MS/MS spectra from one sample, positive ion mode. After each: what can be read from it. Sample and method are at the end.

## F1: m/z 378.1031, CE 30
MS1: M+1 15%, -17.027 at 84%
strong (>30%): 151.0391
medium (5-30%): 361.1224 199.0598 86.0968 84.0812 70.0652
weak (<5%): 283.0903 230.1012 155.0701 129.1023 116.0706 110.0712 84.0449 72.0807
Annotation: Precursor ion composition C14H20NO11+; no structure assigned. Elutes at 4.1 min.

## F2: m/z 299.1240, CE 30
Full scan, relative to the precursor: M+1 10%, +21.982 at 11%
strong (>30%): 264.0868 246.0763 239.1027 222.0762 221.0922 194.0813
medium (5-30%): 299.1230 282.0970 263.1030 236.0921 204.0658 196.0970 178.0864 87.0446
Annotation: Composition C13H19N2O6+; not identified further. Confidence 0.94. Elutes at 4.1 min.

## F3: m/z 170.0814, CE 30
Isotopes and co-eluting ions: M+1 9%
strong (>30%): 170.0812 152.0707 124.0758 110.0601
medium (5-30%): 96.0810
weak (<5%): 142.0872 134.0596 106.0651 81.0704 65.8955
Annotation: Composition C8H12NO3+; not identified further. Confidence 1.00. Elutes at 4.1 min.

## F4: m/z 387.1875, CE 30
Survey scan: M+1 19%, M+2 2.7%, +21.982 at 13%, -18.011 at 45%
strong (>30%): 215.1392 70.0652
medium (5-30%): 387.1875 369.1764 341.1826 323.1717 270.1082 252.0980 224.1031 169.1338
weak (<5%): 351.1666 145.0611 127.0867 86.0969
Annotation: C16H27N4O7+; most likely C16H26N4O7 as [M+H]+. No structure assigned. Likely class: Polypeptides. Confidence 0.99. Elutes at 4.1 min.
Structure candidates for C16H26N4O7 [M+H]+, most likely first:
  CC(C)C(NC(=O)C1CCCN1C(=O)CNC(=O)C(N)CC(=O)O)C(=O)O (in silico), p=19%
  something else, p=81%

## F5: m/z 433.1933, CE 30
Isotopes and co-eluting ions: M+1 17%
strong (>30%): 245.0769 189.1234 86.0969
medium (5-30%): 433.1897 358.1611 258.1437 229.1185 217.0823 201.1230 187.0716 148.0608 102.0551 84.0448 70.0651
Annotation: C17H29N4O9+; most likely C17H28N4O9 as [M+H]+. No structure assigned. Likely class: Polypeptides. Confidence 0.94. Elutes at 4.1 min.

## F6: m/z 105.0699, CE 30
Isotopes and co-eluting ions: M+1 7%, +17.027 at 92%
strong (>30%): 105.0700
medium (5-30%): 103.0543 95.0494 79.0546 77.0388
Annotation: Composition C8H9+; not identified further. Possibly formed in the source. Confidence 1.00. Elutes at 4.1 min.

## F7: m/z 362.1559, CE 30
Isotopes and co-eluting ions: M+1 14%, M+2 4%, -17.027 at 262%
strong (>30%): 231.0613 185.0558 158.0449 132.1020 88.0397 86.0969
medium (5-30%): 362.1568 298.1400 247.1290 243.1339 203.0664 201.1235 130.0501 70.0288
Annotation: C14H24N3O8+; most likely C14H23N3O8 as [M+H]+. No structure assigned. Likely class: Polypeptides. Confidence 0.98. Elutes at 4.2 min.
Structure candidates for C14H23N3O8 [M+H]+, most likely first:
  Asp-Asp-Leu, CC(C)CC(NC(=O)C(CC(=O)O)NC(=O)C(N)CC(=O)O)C(=O)O, p=7%
  Asp-Asp-Ile, CCC(C)C(NC(=O)C(CC(=O)O)NC(=O)C(N)CC(=O)O)C(=O)O, p=7%
  something else, p=86%

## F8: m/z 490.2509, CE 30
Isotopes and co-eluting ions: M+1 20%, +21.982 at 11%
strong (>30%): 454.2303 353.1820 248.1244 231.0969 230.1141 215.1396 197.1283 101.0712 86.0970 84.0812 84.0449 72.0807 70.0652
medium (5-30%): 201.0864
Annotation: C20H36N5O9+; most likely C20H35N5O9 as [M+H]+. No structure assigned. Confidence 0.90. Elutes at 4.1 min.

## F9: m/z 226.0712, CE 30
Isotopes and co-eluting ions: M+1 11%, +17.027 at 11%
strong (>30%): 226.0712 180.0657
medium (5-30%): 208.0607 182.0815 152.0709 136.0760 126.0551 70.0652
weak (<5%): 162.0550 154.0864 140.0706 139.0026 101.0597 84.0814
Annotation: C10H12NO5+; most likely C10H11NO5 as [M+H]+. No structure assigned. Confidence 0.79. Elutes at 4.2 min.

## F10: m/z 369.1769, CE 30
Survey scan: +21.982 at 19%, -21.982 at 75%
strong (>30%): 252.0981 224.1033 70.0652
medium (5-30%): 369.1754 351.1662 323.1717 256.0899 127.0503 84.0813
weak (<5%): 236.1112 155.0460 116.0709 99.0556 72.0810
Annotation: C16H25N4O6+; most likely C16H24N4O6 as [M+H]+. No structure assigned. Likely class: Carboxylic acids and derivatives. Confidence 0.88. Elutes at 4.2 min.

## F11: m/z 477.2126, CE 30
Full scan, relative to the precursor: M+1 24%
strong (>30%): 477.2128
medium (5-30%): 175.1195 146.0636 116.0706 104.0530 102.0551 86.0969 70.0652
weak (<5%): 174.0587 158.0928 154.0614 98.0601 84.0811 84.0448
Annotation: C18H33N6O7S+; most likely C18H32N6O7S as [M+H]+. No structure assigned. Likely class: Polypeptides. Confidence 0.90. Elutes at 4.0 min.
Structure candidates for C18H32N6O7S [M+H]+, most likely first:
  CSCCC(NC(C)=O)C(=O)NC(CCC(=O)O)C(=O)NC(CCCNC(=N)N)C(=O)O (in silico), p=19%
  something else, p=81%

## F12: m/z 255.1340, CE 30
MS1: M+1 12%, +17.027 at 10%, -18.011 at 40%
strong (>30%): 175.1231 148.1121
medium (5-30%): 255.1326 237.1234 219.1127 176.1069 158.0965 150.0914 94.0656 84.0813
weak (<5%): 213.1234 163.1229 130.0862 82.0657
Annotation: Composition C12H19N2O4+; not identified further. Likely class: Carboxylic acids and derivatives. Possibly formed in the source. Confidence 1.00. Elutes at 4.1 min.

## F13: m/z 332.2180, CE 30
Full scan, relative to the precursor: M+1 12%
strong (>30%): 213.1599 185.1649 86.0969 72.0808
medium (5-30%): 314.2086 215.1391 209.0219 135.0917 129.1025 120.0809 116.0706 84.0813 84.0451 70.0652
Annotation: C15H30N3O5+; most likely C15H29N3O5 as [M+H]+. No structure assigned. Confidence 0.96. Elutes at 4.1 min.
Structure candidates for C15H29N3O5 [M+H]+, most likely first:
  Leu-Val-Thr, CC(C)CC(N)C(=O)NC(C(=O)NC(C(=O)O)C(C)O)C(C)C, p=9%
  Ile-Val-Thr, CCC(C)C(N)C(=O)NC(C(=O)NC(C(=O)O)C(C)O)C(C)C, p=3%
  something else, p=88%

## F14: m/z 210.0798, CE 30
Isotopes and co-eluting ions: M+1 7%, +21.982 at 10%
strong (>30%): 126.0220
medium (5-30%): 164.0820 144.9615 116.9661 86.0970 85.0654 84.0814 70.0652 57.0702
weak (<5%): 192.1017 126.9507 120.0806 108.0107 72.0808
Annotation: C7H16NO4S+; most likely C7H15NO4S as [M+H]+. No structure assigned. Likely class: Fatty Acyls. Confidence 0.94. Elutes at 4.1 min.

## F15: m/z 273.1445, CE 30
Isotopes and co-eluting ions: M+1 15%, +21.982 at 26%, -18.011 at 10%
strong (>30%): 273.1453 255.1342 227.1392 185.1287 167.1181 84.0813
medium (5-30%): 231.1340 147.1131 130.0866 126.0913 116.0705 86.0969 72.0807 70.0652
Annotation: C12H21N2O5+; most likely C12H20N2O5 as [M+H]+. No structure assigned. Likely class: Carboxylic acids and derivatives. Confidence 0.88. Elutes at 4.0 min.
Structure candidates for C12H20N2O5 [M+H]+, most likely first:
  2-acetamido-6-(4-hydroxy-2-oxopyrrolidin-1-yl)hexanoic acid, CC(=O)NC(CCCCN1CC(O)CC1=O)C(=O)O, p=50%
  something else, p=50%

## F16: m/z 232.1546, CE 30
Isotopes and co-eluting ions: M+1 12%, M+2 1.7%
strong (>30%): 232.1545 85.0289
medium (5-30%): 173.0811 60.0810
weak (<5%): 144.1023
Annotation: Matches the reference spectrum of CAR 4:0: C11H22NO4, ion [M]+. (acylcarnitine). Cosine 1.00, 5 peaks. Elutes at 4.2 min.

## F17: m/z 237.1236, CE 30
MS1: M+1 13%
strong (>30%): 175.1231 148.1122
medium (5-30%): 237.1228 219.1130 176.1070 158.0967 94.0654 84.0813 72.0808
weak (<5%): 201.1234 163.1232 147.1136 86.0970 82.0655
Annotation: Composition C12H17N2O3+; not identified further. Confidence 1.00. Possibly an in-source product of F12. Elutes at 4.1 min.

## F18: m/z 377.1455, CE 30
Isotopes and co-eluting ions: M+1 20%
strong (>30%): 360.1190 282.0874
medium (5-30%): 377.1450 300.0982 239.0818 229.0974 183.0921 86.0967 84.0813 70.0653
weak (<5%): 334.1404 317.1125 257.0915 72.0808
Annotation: Composition C17H21N4O6+; not identified further. Confidence 1.00. Elutes at 4.2 min.

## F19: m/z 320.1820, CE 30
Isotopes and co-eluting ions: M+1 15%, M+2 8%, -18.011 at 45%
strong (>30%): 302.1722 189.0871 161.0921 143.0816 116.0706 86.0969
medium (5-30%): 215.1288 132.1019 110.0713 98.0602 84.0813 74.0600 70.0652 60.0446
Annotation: C13H26N3O6+; most likely C13H25N3O6 as [M+H]+. No structure assigned. Likely class: Carboxylic acids and derivatives. Confidence 0.97. Elutes at 4.2 min.
Structure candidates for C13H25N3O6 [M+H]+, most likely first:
  Ser-Thr-Ile, CCC(C)C(NC(=O)C(NC(=O)C(N)CO)C(C)O)C(=O)O, p=11%
  Ser-Thr-Leu, CC(C)CC(NC(=O)C(NC(=O)C(N)CO)C(C)O)C(=O)O, p=9%
  something else, p=80%

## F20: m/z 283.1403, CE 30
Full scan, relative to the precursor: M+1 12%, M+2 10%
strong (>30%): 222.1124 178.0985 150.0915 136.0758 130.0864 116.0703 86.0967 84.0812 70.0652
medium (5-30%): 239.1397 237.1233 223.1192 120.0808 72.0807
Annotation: No annotation. Elutes at 4.2 min.

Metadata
MS platform: Thermo Q Exactive Orbitrap
Run type: pooled QC
Run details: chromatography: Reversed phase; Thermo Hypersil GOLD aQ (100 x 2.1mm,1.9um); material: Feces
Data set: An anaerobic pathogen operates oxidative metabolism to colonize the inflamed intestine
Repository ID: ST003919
